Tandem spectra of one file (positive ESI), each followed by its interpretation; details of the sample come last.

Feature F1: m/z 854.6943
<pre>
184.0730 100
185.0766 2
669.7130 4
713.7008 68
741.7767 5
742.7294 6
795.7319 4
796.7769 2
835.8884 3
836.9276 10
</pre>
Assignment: [M+H]+ of PC O-42:3, C50H96NO7P (rule-based lipid annotation). It comes off at 65.5 min.

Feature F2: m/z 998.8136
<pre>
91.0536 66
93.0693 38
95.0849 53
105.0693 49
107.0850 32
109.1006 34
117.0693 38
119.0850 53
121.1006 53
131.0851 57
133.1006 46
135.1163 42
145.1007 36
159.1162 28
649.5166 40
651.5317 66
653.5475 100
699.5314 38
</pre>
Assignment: [M+NH4]+ of TG 62:11, C65H104O6 (rule-based lipid annotation). It comes off at 70.8 min.

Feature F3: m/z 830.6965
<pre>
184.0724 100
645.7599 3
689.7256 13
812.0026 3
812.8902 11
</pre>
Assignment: Lipid: PC O-40:1 (C48H96NO7P, [M+H]+). It comes off at 68.2 min.

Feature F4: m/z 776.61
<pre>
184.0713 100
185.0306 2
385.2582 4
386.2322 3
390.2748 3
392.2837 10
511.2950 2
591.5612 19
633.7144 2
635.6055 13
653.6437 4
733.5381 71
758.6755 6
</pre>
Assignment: Fragments are those of a phosphatidylcholine. Mass fits PC 35:0, C43H86NO8P, as [M+H]+. It comes off at 60.2 min.

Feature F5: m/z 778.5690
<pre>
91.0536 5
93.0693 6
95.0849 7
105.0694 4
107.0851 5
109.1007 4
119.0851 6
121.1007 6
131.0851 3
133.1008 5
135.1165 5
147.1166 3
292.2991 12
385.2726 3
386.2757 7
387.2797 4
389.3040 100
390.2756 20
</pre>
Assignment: C45H80NO7P, [M+H]+: PE O-40:6 or an isomer (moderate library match). (ether phosphatidylethanolamine). It comes off at 58.2 min.

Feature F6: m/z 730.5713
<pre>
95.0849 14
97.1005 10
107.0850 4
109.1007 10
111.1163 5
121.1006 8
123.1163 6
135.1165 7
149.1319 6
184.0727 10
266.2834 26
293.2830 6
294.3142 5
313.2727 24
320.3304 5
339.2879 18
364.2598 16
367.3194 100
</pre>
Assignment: C41H80NO7P, seen as [M+H]+: PE O-36:2. Compound class: ether phosphatidylethanolamine. It comes off at 60.8 min.

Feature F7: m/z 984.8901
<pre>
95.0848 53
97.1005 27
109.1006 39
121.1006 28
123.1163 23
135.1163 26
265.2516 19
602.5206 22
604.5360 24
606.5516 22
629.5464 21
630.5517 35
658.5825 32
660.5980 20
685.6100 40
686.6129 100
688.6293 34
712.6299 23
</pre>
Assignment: [M+NH4]+ of TG 60:4, C63H114O6 (rule-based lipid annotation). It comes off at 73.5 min.

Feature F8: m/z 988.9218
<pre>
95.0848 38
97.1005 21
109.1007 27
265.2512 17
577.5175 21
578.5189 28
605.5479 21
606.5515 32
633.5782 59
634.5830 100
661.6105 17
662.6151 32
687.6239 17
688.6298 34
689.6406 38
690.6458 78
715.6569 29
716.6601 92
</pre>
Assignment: triacylglycerol; TG 60:2; C63H118O6; [M+NH4]+. It comes off at 74.4 min.

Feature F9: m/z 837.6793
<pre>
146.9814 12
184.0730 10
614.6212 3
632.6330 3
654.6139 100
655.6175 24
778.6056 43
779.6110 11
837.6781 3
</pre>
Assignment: Tentative: SM 42:1;O2 (C47H95N2O6P, [M+Na]+). (sphingomyelin). It comes off at 64.1 min.

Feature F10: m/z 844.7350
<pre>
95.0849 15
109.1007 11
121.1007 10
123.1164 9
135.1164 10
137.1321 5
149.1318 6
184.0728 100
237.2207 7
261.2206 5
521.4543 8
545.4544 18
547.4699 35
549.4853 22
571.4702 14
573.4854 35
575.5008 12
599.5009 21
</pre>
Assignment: [M+NH4]+ of TG 50:4, C53H94O6 (rule-based lipid annotation). It comes off at 70.0 min.

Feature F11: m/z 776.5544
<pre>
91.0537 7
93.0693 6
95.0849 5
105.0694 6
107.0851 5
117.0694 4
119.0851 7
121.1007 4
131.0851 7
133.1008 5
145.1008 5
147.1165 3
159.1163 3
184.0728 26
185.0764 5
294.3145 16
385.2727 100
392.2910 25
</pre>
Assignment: Lipid PE O-40:7 (C45H78NO7P, [M+H]+), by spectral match. Only the total of carbons and double bonds is known. Class: ether phosphatidylethanolamine. It comes off at 58.2 min.

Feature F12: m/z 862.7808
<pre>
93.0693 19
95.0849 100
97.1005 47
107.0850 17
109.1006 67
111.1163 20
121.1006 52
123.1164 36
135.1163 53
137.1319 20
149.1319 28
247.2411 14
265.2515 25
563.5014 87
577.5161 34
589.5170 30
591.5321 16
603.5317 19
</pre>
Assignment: triacylglycerol; TG 51:2; C54H100O6; [M+NH4]+. It comes off at 71.8 min.

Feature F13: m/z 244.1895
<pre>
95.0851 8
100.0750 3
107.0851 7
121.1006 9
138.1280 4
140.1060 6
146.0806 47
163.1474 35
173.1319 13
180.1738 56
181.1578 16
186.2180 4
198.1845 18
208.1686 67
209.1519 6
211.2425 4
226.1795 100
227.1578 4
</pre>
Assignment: C13H25NO3, [M+H]+: N-Undecanoylglycine or an isomer (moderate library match). CCCCCCCCCCC(=O)NCC(=O)O Chain, branch and double-bond positions are not determined. Compound class: Organic acids and derivatives > Carboxylic acids and derivatives. It comes off at 2.8 min.

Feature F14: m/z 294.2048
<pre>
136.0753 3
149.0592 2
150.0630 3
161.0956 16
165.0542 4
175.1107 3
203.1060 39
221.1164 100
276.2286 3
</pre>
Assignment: [M+H]+, C17H27NO3, CCCCCCCCC(=O)NCCc1ccc(O)c(O)c1, dopamine-C9:0 [level 2]. It comes off at 11.3 min.

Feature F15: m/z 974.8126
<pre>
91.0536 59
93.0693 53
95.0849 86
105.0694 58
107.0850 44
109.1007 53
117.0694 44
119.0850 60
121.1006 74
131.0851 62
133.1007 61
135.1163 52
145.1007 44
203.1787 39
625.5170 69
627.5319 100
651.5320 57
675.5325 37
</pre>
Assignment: [M+NH4]+ of TG 60:9, C63H104O6 (rule-based lipid annotation). It comes off at 71.0 min.

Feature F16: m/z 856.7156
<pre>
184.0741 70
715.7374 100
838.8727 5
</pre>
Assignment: Lipid: PC O-42:2 (C50H98NO7P, [M+H]+). It comes off at 66.2 min.

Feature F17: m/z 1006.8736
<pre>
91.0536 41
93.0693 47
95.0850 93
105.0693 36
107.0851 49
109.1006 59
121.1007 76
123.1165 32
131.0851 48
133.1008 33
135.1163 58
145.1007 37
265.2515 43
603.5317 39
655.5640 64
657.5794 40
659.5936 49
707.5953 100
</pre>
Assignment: Lipid: TG 62:7 (C65H112O6, [M+NH4]+). It comes off at 72.7 min.

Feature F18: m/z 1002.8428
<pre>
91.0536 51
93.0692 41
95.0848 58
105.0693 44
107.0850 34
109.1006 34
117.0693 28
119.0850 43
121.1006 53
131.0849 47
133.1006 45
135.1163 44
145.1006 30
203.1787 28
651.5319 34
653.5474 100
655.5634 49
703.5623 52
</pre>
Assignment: triacylglycerol; TG 62:9; C65H108O6; [M+NH4]+. It comes off at 71.7 min.

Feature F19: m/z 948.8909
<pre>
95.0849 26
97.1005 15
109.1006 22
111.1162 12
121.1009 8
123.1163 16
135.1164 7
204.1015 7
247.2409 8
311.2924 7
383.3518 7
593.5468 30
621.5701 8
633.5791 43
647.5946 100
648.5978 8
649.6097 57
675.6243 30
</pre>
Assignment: [M+NH4]+ of TG 57:1, C60H114O6 (rule-based lipid annotation). It comes off at 73.7 min.

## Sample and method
Organism: Homo sapiens
Acquired on: LTQ Orbitrap Velos
Method: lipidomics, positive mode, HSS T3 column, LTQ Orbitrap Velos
Extract: MPLEx chloroform phase (lipids)
Time: 24 h
Treatment: mock infection
Material: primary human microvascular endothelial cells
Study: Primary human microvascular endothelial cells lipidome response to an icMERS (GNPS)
